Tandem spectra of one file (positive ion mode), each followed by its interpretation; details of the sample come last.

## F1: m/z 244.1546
244.1539 , 39.4 <C12H22NO4+ precursor> | 227.1278 , 10.9 <C12H19O4+ loss of NH3> | 209.1537 , 10.1 | 209.1176 , 11.8 <C12H17O3+ loss of H2O + NH3> | 202.1076 , 18.3 <C9H16NO4+ loss of C3H6> | 191.1431 , 4.7 | 184.0969 , 7.0 <C9H14NO3+ loss of C3H8O> | 181.1225 , 5.8 <C11H17O2+ loss of CH5NO2> | 169.0861 , 14.7 <C9H13O3+ loss of C3H9NO> | 167.1067 , 5.6 <C10H15O2+ loss of C2H7NO2> | 158.1177 , 13.0 <C8H16NO2+ loss of C4H6O2> | 158.0814 , 13.5 <C7H12NO3+ loss of C5H10O> | 151.1118 , 4.7 <C10H15O+ loss of C2H7NO3> | 141.0911 , 23.3 <C8H13O2+> | 140.0706 , 6.7 <C7H10NO2+> | 133.1014 , 4.6 <C10H13+> | 119.0857 , 4.5 <C9H11+> | 114.0915 , 32.2 <C6H12NO+> | 109.0649 , 5.3 <C7H9O+> | 97.0649 , 11.8 <C6H9O+> | 96.0809 , 100.0 <C6H10N+> | 79.0545 , 8.5 <C6H7+>
ID: Ion formula C12H22NO4+; adduct and structure open. Estimated probability 1.00. Retention 6.1 min.

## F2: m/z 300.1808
283.1538 , 6.4 <C15H23O5+ loss of NH3> | 265.1436 , 13.5 <C15H21O4+ loss of H2O + NH3> | 264.1596 , 7.8 <C15H22NO3+ loss of 2 H2O> | 247.1331 , 6.8 <C15H19O3+ loss of 2 H2O + NH3> | 223.1330 , 8.1 <C13H19O3+ loss of C2H7NO2> | 205.1225 , 4.7 <C13H17O2+ loss of C2H9NO3> | 189.1123 , 2.3 | 183.1017 , 6.6 <C10H15O3+> | 165.0911 , 2.3 | 137.0962 , 2.6 | 130.0864 , 45.4 <C6H12NO2+> | 127.0756 , 2.1 | 125.0962 , 3.8 | 112.0758 , 100.0 <C6H10NO+> | 101.0598 , 2.3 | 99.0442 , 4.9 <C5H7O2+> | 97.1013 , 3.6 | 84.0809 , 3.1
ID: Ion formula C15H26NO5+; adduct and structure open. Estimated probability 1.00. Retention 6.1 min.

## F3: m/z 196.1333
196.1332 , 75.3 <C11H18NO2+ precursor> | 178.1223 , 10.5 <C11H16NO+ loss of H2O> | 164.1072 , 100.0 <C10H14NO+ loss of CH4O> | 146.0965 , 11.6 <C10H12N+ loss of CH6O2> | 136.1121 , 43.7 <C9H14N+ loss of C2H4O2> | 97.0649 , 2.1 | 96.0808 , 5.7 <C6H10N+> | 80.0497 , 24.2 <C5H6N+> | 79.0545 , 2.5
ID: Ion formula C11H18NO2+; adduct and structure open. Estimated probability 0.99. Retention 6.1 min.

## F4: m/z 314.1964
296.1858 , 2.1 | 278.1752 , 7.9 <C16H24NO3+ loss of 2 H2O> | 158.1177 , 8.9 <C8H16NO2+> | 144.1020 , 37.3 <C7H14NO2+> | 140.1070 , 29.1 <C8H14NO+> | 130.0863 , 5.0 <C6H12NO2+> | 126.0914 , 100.0 <C7H12NO+> | 125.0962 , 4.5 <C8H13O+> | 112.0757 , 7.1 <C6H10NO+> | 98.0965 , 8.1 <C6H12N+> | 97.1013 , 4.3 <C7H13+> | 95.0856 , 3.4 | 83.0857 , 7.7 <C6H11+> | 82.0653 , 2.4 | 81.0701 , 6.4 <C6H9+>
ID: Ion formula C16H28NO5+; adduct and structure open. Estimated probability 0.97. Retention 6.1 min.

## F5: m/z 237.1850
237.1853 , 56.3 <C15H25O2+ precursor> | 219.1744 , 73.2 <C15H23O+ loss of H2O> | 201.1638 , 23.7 <C15H21+ loss of 2 H2O> | 177.1275 , 19.9 <C12H17O+ loss of C3H8O> | 165.1275 , 28.6 <C11H17O+ loss of C4H8O> | 163.1118 , 59.1 <C11H15O+ loss of C4H10O> | 161.1326 , 47.8 <C12H17+ loss of C3H8O2> | 159.1170 , 36.4 <C12H15+ loss of C3H10O2> | 151.1118 , 20.0 <C10H15O+ loss of C5H10O> | 147.1169 , 32.1 <C11H15+ loss of C4H10O2> | 145.1013 , 25.3 | 133.1012 , 31.6 <C10H13+> | 123.1168 , 100.0 <C9H15+> | 121.1012 , 57.3 <C9H13+> | 119.0856 , 26.1 <C9H11+> | 109.1012 , 21.5 <C8H13+> | 107.0856 , 61.3 <C8H11+> | 105.0699 , 26.5 <C8H9+> | 97.0649 , 39.2 <C6H9O+> | 95.0856 , 26.9 <C7H11+> | 93.0700 , 18.3 <C7H9+> | 81.0701 , 24.0 <C6H9+>
ID: Ion formula C15H25O2+; adduct and structure open. Estimated probability 1.00. Retention 6.1 min.

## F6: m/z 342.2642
342.2643 , 100.0 <C19H36NO4+ precursor> | 325.1643 , 1.0 | 307.1541 , 1.4 | 203.1276 , 1.7 <C10H19O4+> | 174.1854 , 7.6 <C10H24NO+> | 169.0861 , 3.0 <C9H13O3+> | 156.1749 , 1.3 <C10H22N+> | 151.0755 , 5.2 <C9H11O2+> | 140.1434 , 13.2 <C9H18N+> | 133.0649 , 1.0 <C9H9O+> | 123.1169 , 22.5 <C9H15+> | 123.0806 , 1.3 <C8H11O+> | 121.1013 , 0.9 | 109.0649 , 0.9 <C7H9O+> | 107.0855 , 1.1 <C8H11+> | 105.0700 , 1.1 <C8H9+> | 95.0856 , 2.0 <C7H11+> | 95.0491 , 1.1 <C6H7O+> | 93.0699 , 1.0 <C7H9+> | 84.0809 , 5.1 <C5H10N+> | 81.0701 , 9.4 <C6H9+> | 79.0544 , 1.5 <C6H7+>
ID: Ion formula C19H36NO4+; adduct and structure open. Estimated probability 0.98. Retention 6.2 min.

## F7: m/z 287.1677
287.1676 , 36.4 <C15H27O3S+ precursor> | 269.1572 , 100.0 <C15H25O2S+ loss of H2O> | 251.1463 , 9.7 <C15H23OS+ loss of 2 H2O> | 219.1746 , 20.2 <C15H23O+ loss of H4O2S> | 201.1639 , 26.3 <C15H21+ loss of H6O3S> | 175.1482 , 19.7 <C13H19+> | 173.1326 , 10.6 <C13H17+> | 165.0735 , 11.1 | 159.1169 , 17.8 <C12H15+> | 149.1326 , 22.1 <C11H17+> | 147.1169 , 41.4 <C11H15+> | 145.1012 , 8.2 <C11H13+> | 143.1068 , 29.9 <C8H15O2+> | 133.1012 , 14.8 <C10H13+> | 125.0962 , 29.3 <C8H13O+> | 121.1012 , 13.2 <C9H13+> | 119.0856 , 10.0 <C9H11+> | 109.1013 , 9.4 <C8H13+> | 107.0856 , 17.5 <C8H11+> | 97.1012 , 8.1 <C7H13+> | 95.0856 , 7.2 <C7H11+> | 93.0700 , 7.1 <C7H9+>
ID: Ion formula C15H27O3S+; adduct and structure open. Estimated probability 0.91. Retention 6.2 min.

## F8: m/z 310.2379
310.2378 , 15.6 <C18H32NO3+ precursor> | 177.1274 , 44.8 <C12H17O+> | 137.0960 , 2.1 | 134.1175 , 100.0 <C6H16NO2+> | 116.1070 , 8.6 <C6H14NO+> | 101.0597 , 4.5 <C5H9O2+> | 98.0964 , 12.0 <C6H12N+>
ID: C18H32NO3+; most likely C18H31NO3 as [M+H]+. No structure assigned. Estimated probability 0.95. Retention 6.2 min.

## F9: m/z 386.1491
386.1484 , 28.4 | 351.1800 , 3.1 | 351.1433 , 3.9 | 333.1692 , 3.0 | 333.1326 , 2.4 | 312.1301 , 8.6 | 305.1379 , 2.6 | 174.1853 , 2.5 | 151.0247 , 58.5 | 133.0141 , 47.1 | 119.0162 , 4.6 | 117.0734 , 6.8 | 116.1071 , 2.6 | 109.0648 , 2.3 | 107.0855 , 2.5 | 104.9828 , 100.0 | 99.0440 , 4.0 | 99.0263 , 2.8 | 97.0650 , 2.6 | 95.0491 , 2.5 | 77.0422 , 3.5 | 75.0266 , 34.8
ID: No confident match or formula. Retention 6.2 min.

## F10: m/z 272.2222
255.1696 , 6.4 | 237.1851 , 72.3 <C15H25O2+ loss of H2O + NH3> | 237.1476 , 9.1 | 219.1745 , 76.0 <C15H23O+ loss of 2 H2O + NH3> | 219.1385 , 5.1 | 212.1646 , 32.7 <C12H22NO2+ loss of C3H8O> | 201.1639 , 7.6 <C15H21+ loss of H9NO3> | 179.1431 , 38.1 <C12H19O+ loss of C3H11NO2> | 177.1276 , 7.3 <C12H17O+ loss of C3H13NO2> | 166.1591 , 7.8 <C11H20N+> | 161.1326 , 7.2 <C12H17+> | 159.1169 , 7.4 <C12H15+> | 149.1326 , 100.0 <C11H17+> | 147.1169 , 20.3 <C11H15+> | 133.1012 , 15.1 <C10H13+> | 123.1169 , 7.6 <C9H15+> | 121.1012 , 17.4 <C9H13+> | 107.0856 , 44.3 <C8H11+> | 105.0700 , 13.0 <C8H9+> | 95.0856 , 6.6 <C7H11+> | 93.0699 , 6.2 <C7H9+> | 81.0701 , 4.9 <C6H9+>
ID: Ion formula C15H30NO3+; adduct and structure open. Estimated probability 1.00. Retention 6.2 min.

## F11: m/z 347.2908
347.2907 , 17.1 <C18H39N2O4+ precursor> | 214.1802 , 60.4 <C12H24NO2+> | 174.1490 , 100.0 <C9H20NO2+> | 156.1384 , 20.2 <C9H18NO+> | 116.1070 , 4.1 <C6H14NO+> | 114.0914 , 2.7 | 98.0965 , 11.2 <C6H12N+>
ID: Ion formula C18H39N2O4+; adduct and structure open. Estimated probability 0.92. Retention 6.3 min.

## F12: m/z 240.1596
240.1591 , 8.7 <C13H22NO3+ precursor> | 222.1489 , 74.4 <C13H20NO2+ loss of H2O> | 205.1223 , 9.6 <C13H17O2+ loss of H2O + NH3> | 204.1383 , 4.2 <C13H18NO+ loss of 2 H2O> | 163.0754 , 11.1 <C10H11O2+ loss of C3H11NO> | 126.0913 , 3.4 | 114.0913 , 24.2 <C6H12NO+> | 109.0648 , 11.3 <C7H9O+> | 98.0964 , 2.4 | 96.0807 , 100.0 <C6H10N+> | 81.0700 , 5.0 <C6H9+> | 79.0544 , 4.6 <C6H7+>
ID: Ion formula C13H22NO3+; adduct and structure open. Estimated probability 1.00. Retention 6.4 min.

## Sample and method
Source given for the study: environmental samples
Acquired on: Q Exactive
Preparation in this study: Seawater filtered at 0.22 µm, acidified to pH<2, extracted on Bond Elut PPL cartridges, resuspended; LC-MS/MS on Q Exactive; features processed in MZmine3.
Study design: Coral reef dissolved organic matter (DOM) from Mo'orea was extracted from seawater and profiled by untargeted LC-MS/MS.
Method: Q Exactive LC-MS/MS, PPL extract
Material: seawater DOM (PPL extract)
Setting: coral reef, Mo'orea
Data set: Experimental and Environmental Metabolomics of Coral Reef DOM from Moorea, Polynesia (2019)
